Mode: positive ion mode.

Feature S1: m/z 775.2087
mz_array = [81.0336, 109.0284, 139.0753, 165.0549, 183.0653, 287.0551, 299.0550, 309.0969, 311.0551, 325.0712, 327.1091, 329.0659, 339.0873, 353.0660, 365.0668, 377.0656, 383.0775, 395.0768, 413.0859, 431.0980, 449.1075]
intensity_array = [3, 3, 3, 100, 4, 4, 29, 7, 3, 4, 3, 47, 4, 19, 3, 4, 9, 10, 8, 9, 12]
ion = ["", "", "", "C9H9O3+", "", "C15H11O6+", "C16H11O6+", "C15H17O7+", "", "C18H13O6+", "", "C17H13O7+", "", "C19H13O7+", "", "", "C20H15O8+", "C21H15O8+", "C21H17O9+", "C21H19O10+", "C21H21O11+"]
What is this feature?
C36H39O19+; most likely C36H38O19 as [M+H]+. No structure assigned. Class: Flavonoids. Elutes at 143 s.

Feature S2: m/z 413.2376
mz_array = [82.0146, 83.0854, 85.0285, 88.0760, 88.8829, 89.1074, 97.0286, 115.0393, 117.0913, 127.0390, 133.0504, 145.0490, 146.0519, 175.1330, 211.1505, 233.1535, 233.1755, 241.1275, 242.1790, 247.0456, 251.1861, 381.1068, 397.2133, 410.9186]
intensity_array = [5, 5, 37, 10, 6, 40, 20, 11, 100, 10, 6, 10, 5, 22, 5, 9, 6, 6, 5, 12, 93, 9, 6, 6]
ion = ["", "C6H11+", "C4H5O2+", "", "", "", "C5H5O2+", "C5H7O3+", "C6H13O2+", "C6H7O3+", "C5H9O4+", "C6H9O4+", "", "C9H19O3+", "", "C15H21O2+", "C12H25O4+", "C9H21O7+", "", "", "C12H27O5+", "", "", ""]
Annotation?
C18H37O10+; most likely C18H36O10 as [M+H]+. No structure assigned. Class: Organooxygen compounds. Elutes at 130 s.

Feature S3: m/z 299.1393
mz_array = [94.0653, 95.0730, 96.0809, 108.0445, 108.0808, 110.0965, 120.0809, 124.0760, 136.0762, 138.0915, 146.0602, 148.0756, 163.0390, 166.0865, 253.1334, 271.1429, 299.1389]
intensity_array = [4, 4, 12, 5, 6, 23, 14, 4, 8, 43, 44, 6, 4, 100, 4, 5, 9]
ion = ["C6H8N+", "", "C6H10N+", "C6H6NO+", "C7H10N+", "C7H12N+", "C8H10N+", "C7H10NO+", "C8H10NO+", "C8H12NO+", "C9H8NO+", "C9H10NO+", "", "C9H12NO2+", "", "", "precursor"]
What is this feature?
The ion is C17H19N2O3+. Elutes at 143 s.

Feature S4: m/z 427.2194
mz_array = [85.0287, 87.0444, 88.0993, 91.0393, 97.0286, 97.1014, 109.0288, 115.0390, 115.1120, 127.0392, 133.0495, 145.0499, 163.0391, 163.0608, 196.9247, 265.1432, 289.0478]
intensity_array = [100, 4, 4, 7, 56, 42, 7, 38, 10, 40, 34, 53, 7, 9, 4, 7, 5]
ion = ["C4H5O2+", "C4H7O2+", "", "C3H7O3+", "C5H5O2+", "C7H13+", "C6H5O2+", "C5H7O3+", "C7H15O+", "C6H7O3+", "C5H9O4+", "C6H9O4+", "C9H7O3+", "C6H11O5+", "", "C15H21O4+", ""]
What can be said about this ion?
C18H35O11+; most likely C18H34O11 as [M+H]+. No structure assigned. Class: Fatty Acyls. Elutes at 140 s.

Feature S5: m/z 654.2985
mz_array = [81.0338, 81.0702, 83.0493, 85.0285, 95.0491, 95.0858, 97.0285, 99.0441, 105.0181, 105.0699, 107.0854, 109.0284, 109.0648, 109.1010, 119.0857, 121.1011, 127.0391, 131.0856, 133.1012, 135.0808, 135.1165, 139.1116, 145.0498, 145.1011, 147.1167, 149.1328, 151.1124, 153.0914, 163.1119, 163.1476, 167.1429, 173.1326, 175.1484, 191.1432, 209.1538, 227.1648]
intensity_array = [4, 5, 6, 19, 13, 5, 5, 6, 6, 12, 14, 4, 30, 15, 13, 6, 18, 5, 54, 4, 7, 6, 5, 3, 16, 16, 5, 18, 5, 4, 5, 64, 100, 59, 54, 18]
ion = ["", "C6H9+", "C5H7O+", "C4H5O2+", "C6H7O+", "C7H11+", "C5H5O2+", "C5H7O2+", "C3H5O4+", "C8H9+", "C8H11+", "C6H5O2+", "C7H9O+", "C8H13+", "C9H11+", "C9H13+", "C6H7O3+", "C10H11+", "C10H13+", "C9H11O+", "C10H15+", "C9H15O+", "C6H9O4+", "", "C11H15+", "C11H17+", "C10H15O+", "C9H13O2+", "C11H15O+", "", "C11H19O+", "C13H17+", "C13H19+", "C13H19O+", "C13H21O2+", "C13H23O3+"]
What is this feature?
C28H48NO16+; most likely C28H44O16 as [M+NH4]+. No structure assigned. Elutes at 133 s.

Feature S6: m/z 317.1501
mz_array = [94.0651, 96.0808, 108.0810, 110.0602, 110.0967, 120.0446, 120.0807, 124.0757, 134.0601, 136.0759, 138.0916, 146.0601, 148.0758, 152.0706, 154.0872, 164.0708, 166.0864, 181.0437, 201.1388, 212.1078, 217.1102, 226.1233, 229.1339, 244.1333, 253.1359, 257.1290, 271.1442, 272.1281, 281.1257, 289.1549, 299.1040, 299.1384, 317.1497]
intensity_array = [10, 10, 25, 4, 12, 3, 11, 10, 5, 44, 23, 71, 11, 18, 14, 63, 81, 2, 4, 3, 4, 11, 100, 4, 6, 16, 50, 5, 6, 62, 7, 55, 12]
ion = ["C6H8N+", "C6H10N+", "C7H10N+", "C6H8NO+", "C7H12N+", "", "C8H10N+", "C7H10NO+", "C8H8NO+", "C8H10NO+", "C8H12NO+", "C9H8NO+", "C9H10NO+", "C8H10NO2+", "C8H12NO2+", "C9H10NO2+", "C9H12NO2+", "", "", "", "", "C15H16NO+", "C14H17N2O+", "C15H18NO2+", "", "C15H17N2O2+", "C16H19N2O2+", "C16H18NO3+", "", "C16H21N2O3+", "", "C17H19N2O3+", "precursor"]
Identity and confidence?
The ion is C17H21N2O4+. Elutes at 143 s.

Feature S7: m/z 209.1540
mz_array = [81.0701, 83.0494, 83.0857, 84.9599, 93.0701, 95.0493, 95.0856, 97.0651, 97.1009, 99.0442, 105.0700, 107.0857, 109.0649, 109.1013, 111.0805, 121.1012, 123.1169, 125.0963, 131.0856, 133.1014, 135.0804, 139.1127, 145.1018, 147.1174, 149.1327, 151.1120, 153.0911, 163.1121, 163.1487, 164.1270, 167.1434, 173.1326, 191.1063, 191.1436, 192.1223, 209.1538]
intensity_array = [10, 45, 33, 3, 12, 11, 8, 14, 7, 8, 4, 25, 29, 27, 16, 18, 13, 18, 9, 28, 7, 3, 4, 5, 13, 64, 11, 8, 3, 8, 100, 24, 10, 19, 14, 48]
ion = ["C6H9+", "C5H7O+", "C6H11+", "", "C7H9+", "C6H7O+", "C7H11+", "C6H9O+", "C7H13+", "C5H7O2+", "", "C8H11+", "C7H9O+", "C8H13+", "C7H11O+", "C9H13+", "C9H15+", "C8H13O+", "C10H11+", "C10H13+", "C9H11O+", "", "", "C11H15+", "C11H17+", "C10H15O+", "C9H13O2+", "C11H15O+", "", "", "C11H19O+", "C13H17+", "", "C13H19O+", "", "precursor"]
Best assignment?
The ion is C13H21O2+. Elutes at 128 s.

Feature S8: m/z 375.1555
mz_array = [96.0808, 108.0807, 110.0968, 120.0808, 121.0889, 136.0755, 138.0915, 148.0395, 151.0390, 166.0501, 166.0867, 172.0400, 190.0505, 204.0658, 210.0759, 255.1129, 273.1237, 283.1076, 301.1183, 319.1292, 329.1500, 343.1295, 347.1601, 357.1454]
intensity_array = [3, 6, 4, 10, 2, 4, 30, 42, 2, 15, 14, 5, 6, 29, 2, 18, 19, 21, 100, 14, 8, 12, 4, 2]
ion = ["", "C7H10N+", "", "C8H10N+", "", "C8H10NO+", "C8H12NO+", "C8H6NO2+", "", "C8H8NO3+", "C9H12NO2+", "C10H6NO2+", "C10H8NO3+", "C11H10NO3+", "", "C15H15N2O2+", "C15H17N2O3+", "C16H15N2O3+", "C16H17N2O4+", "C16H19N2O5+", "C18H21N2O4+", "C18H19N2O5+", "C18H23N2O5+", ""]
Annotation?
C19H23N2O6+; most likely C19H22N2O6 as [M+H]+. No structure assigned. Elutes at 137 s.

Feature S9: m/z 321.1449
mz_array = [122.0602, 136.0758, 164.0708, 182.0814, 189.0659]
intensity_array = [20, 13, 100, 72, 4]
ion = ["C7H8NO+", "C8H10NO+", "C9H10NO2+", "C9H12NO3+", "C10H9N2O2+"]
What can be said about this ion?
The ion is C16H21N2O5+. Elutes at 142 s.

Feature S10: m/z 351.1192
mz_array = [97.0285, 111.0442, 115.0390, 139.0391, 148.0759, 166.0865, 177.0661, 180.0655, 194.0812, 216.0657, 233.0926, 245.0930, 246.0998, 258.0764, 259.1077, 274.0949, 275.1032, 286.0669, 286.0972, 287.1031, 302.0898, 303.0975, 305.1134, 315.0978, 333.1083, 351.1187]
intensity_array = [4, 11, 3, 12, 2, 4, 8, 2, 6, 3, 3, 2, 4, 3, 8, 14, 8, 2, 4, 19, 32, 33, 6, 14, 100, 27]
ion = ["", "C6H7O2+", "", "C7H7O3+", "", "C9H12NO2+", "C9H9N2O2+", "", "C10H12NO3+", "", "", "", "", "", "C14H15N2O3+", "C14H14N2O4+•", "C14H15N2O4+", "", "", "C15H15N2O4+", "C15H14N2O5+•", "C15H15N2O5+", "C15H17N2O5+", "C16H15N2O5+", "C16H17N2O6+", "precursor"]
What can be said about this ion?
The ion is C16H19N2O7+. Elutes at 127 s.

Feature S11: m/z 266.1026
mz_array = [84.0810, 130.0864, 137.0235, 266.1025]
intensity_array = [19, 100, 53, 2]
ion = ["C5H10N+", "C6H12NO2+", "C7H5O3+", "precursor"]
What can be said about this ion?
C13H16NO5+; most likely C13H15NO5 as [M+H]+. No structure assigned. Elutes at 139 s.
Candidates for C13H15NO5 [M+H]+, with the chance of each: 0.16 1-(2,4-dihydroxybenzoyl)piperidine-2-carboxylic acid, O=C(O)C1CCCCN1C(=O)c1ccc(O)cc1O; 0.04 1-(2,5-dihydroxybenzoyl)piperidine-2-carboxylic acid, O=C(O)C1CCCCN1C(=O)c1cc(O)ccc1O; 0.04 CC1(C(=O)O)CCCN1C(=O)c1ccc(O)cc1O; 0.04 1-(2,3-dihydroxybenzoyl)piperidine-2-carboxylic acid, O=C(O)C1CCCCN1C(=O)c1cccc(O)c1O; 0.72 other

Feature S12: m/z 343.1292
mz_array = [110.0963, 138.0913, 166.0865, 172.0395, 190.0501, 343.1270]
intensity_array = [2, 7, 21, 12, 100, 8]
ion = ["", "C8H12NO+", "C9H12NO2+", "C10H6NO2+", "C10H8NO3+", "precursor"]
Best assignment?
Tentative composition C18H19N2O5+. Elutes at 139 s.

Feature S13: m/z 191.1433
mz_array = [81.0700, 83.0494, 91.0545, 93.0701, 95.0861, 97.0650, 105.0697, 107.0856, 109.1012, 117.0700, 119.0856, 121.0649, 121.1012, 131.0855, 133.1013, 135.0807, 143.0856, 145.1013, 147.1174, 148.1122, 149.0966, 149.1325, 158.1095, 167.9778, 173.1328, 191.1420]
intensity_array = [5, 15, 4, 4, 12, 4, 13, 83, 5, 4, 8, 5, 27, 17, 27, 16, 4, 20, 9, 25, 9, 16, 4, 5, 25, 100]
ion = ["C6H9+", "C5H7O+", "C7H7+", "C7H9+", "C7H11+", "C6H9O+", "C8H9+", "C8H11+", "C8H13+", "C9H9+", "C9H11+", "C8H9O+", "C9H13+", "C10H11+", "C10H13+", "C9H11O+", "C11H11+", "C11H13+", "C11H15+", "", "C10H13O+", "C11H17+", "", "", "C13H17+", "precursor"]
What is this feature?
The ion is C13H19O+. Co-elutes with S7, which gives this ion as a fragment: possibly formed in the source. Elutes at 131 s.

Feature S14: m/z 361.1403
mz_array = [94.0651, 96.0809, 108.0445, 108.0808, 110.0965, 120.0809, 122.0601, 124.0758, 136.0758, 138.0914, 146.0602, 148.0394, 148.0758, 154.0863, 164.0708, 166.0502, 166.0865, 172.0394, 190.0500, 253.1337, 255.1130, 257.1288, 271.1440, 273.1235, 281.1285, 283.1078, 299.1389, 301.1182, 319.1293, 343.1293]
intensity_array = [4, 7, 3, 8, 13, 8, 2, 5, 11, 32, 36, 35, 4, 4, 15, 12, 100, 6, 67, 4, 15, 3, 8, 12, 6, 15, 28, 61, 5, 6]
ion = ["", "C6H10N+", "", "C7H10N+", "C7H12N+", "C8H10N+", "", "C7H10NO+", "C8H10NO+", "C8H12NO+", "C9H8NO+", "C8H6NO2+", "", "C8H12NO2+", "C9H10NO2+", "C8H8NO3+", "C9H12NO2+", "C10H6NO2+", "C10H8NO3+", "", "C15H15N2O2+", "", "C16H19N2O2+", "C15H17N2O3+", "C17H17N2O2+", "C16H15N2O3+", "C17H19N2O3+", "C16H17N2O4+", "C16H19N2O5+", "C18H19N2O5+"]
Which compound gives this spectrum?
C18H21N2O6+; most likely C18H20N2O6 as [M+H]+. No structure assigned. Elutes at 143 s.

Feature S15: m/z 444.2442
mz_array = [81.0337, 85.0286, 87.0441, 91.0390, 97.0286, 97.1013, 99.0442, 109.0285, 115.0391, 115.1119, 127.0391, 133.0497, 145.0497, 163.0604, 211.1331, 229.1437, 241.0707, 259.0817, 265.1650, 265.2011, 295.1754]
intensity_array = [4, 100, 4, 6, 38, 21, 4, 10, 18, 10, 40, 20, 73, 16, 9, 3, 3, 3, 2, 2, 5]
ion = ["", "C4H5O2+", "", "C3H7O3+", "C5H5O2+", "C7H13+", "C5H7O2+", "C6H5O2+", "C5H7O3+", "C7H15O+", "C6H7O3+", "C5H9O4+", "C6H9O4+", "C6H11O5+", "C12H19O3+", "", "", "", "", "", "C13H27O7+"]
What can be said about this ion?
C18H38NO11+; most likely C18H34O11 as [M+NH4]+. No structure assigned. Class: Fatty Acyls. Elutes at 138 s.

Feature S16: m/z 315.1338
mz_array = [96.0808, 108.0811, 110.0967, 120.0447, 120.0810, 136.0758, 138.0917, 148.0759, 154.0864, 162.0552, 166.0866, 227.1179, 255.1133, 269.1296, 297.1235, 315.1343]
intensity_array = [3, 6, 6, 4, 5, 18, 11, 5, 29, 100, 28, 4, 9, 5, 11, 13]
ion = ["", "C7H10N+", "C7H12N+", "", "C8H10N+", "C8H10NO+", "C8H12NO+", "C9H10NO+", "C8H12NO2+", "C9H8NO2+", "C9H12NO2+", "", "C15H15N2O2+", "C16H17N2O2+", "C17H17N2O3+", "precursor"]
Identity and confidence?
The ion is C17H19N2O4+. Elutes at 140 s.

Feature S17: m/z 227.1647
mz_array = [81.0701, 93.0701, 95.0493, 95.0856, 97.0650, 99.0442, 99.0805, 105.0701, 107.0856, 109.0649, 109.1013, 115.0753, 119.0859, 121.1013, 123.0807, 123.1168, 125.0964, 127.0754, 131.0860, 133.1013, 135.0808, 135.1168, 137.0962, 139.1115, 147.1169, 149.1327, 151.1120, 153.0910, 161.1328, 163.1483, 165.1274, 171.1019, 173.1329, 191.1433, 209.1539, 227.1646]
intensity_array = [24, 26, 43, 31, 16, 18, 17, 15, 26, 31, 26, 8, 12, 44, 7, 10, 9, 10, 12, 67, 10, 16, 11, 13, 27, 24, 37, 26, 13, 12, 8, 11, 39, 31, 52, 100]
ion = ["C6H9+", "C7H9+", "C6H7O+", "C7H11+", "C6H9O+", "C5H7O2+", "C6H11O+", "C8H9+", "C8H11+", "C7H9O+", "C8H13+", "C6H11O2+", "C9H11+", "C9H13+", "C8H11O+", "C9H15+", "C8H13O+", "C7H11O2+", "C10H11+", "C10H13+", "", "C10H15+", "C9H13O+", "C9H15O+", "C11H15+", "C11H17+", "C10H15O+", "C9H13O2+", "C12H17+", "C12H19+", "C11H17O+", "C9H15O3+", "C13H17+", "C13H19O+", "C13H21O2+", "precursor"]
What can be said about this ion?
The ion is C13H23O3+. Elutes at 145 s.

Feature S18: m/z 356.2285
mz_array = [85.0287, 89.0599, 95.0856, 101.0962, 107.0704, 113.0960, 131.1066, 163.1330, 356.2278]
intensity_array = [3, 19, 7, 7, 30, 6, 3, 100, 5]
ion = ["", "C4H9O2+", "C7H11+", "C6H13O+", "C4H11O3+", "C7H13O+", "", "C8H19O3+", "precursor"]
Annotation?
Tentative composition C15H34NO8+. Elutes at 131 s.

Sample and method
Source: Cucumis melo
Mass spectrometer: Q Exactive
This injection: treatment: Pseudomonas 1606; material: leaf 5
Study: bacterized plants
Accession: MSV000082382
